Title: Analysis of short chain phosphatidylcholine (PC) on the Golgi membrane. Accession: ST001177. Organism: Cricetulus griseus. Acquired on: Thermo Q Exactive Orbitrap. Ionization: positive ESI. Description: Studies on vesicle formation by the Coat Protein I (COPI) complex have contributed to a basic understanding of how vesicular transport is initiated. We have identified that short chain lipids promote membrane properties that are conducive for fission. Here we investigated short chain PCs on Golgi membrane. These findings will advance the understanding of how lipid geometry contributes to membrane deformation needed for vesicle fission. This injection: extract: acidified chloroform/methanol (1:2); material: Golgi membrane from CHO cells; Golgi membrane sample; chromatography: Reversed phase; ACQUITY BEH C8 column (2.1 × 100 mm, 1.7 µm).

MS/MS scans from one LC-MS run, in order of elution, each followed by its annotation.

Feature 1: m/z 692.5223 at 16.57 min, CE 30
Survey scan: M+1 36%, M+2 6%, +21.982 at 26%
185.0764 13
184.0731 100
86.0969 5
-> [M+H]+ of PC 29:0, C37H74NO8P (rule-based lipid annotation).
Annotated peaks: 184.0731: C5H15NO4P+ | 86.0969: C5H12N+

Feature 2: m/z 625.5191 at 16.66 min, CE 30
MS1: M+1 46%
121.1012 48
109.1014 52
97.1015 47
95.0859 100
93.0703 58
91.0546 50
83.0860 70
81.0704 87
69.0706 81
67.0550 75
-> Composition C41H69O4+; not identified further. Likely class: Glycerolipids. Confidence 0.99.
Annotated peaks: 121.1012: C9H13+ | 109.1014: C8H13+ | 97.1015: C7H13+ | 95.0859: C7H11+ | 93.0703: C7H9+ | 91.0546: C7H7+ | 83.0860: C6H11+ | 81.0704: C6H9+ | 69.0706: C5H9+ | 67.0550: C5H7+

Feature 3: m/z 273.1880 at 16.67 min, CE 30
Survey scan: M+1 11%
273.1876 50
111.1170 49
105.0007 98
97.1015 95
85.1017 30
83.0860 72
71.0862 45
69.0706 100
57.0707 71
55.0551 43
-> Tentative composition C15H29O2S+. Confidence 0.82.
Annotated peaks: 273.1876: C15H29O2S+ (precursor) | 111.1170: C8H15+ loss of C7H14O2S | 105.0007: C3H5O2S+ loss of C12H24 | 97.1015: C7H13+ loss of C8H16O2S | 85.1017: C6H13+ loss of C9H16O2S | 83.0860: C6H11+ loss of C9H18O2S | 71.0862: C5H11+ | 69.0706: C5H9+ | 57.0707: C4H9+ | 55.0551: C4H7+

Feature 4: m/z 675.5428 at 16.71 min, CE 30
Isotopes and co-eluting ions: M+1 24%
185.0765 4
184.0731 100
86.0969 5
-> Fragments are those of a sphingomyelin. Mass fits SM 32:1;O2, C37H75N2O6P, as [M+H]+.
Annotated peaks: 184.0731: C5H15NO4P+ | 86.0969: C5H12N+

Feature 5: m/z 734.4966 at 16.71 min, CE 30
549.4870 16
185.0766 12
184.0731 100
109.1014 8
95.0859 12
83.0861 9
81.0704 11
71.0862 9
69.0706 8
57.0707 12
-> Likely formula C38H72NO10P ([M+H]+, ion C38H73NO10P+). Likely class: Glycerophospholipids. Confidence 0.97.
Annotated peaks: 549.4870: C35H65O4+ loss of C3H8NO6P | 184.0731: C5H15NO4P+ | 109.1014: C8H13+ | 95.0859: C7H11+ | 83.0861: C6H11+ | 81.0704: C6H9+ | 71.0862: C5H11+ | 69.0706: C5H9+ | 57.0707: C4H9+

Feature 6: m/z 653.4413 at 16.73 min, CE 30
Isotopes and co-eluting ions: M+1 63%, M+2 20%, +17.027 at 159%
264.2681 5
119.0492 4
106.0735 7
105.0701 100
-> Not annotated.

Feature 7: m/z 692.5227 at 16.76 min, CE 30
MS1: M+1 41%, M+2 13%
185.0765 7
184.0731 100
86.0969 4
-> PC 29:0, C37H74NO8P, [M+H]+; phosphatidylcholine by its class-specific fragments.
Annotated peaks: 184.0731: C5H15NO4P+ | 86.0969: C5H12N+

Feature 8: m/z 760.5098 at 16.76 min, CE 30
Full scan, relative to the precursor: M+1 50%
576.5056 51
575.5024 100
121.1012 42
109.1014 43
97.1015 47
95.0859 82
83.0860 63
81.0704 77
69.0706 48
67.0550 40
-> [M+H]+ of PS 34:2, C40H74NO10P (rule-based lipid annotation).
Annotated peaks: 575.5024: C37H67O4+ loss of C3H8NO6P | 121.1012: C9H13+ | 109.1014: C8H13+ | 97.1015: C7H13+ | 95.0859: C7H11+ | 83.0860: C6H11+ | 81.0704: C6H9+ | 69.0706: C5H9+ | 67.0550: C5H7+
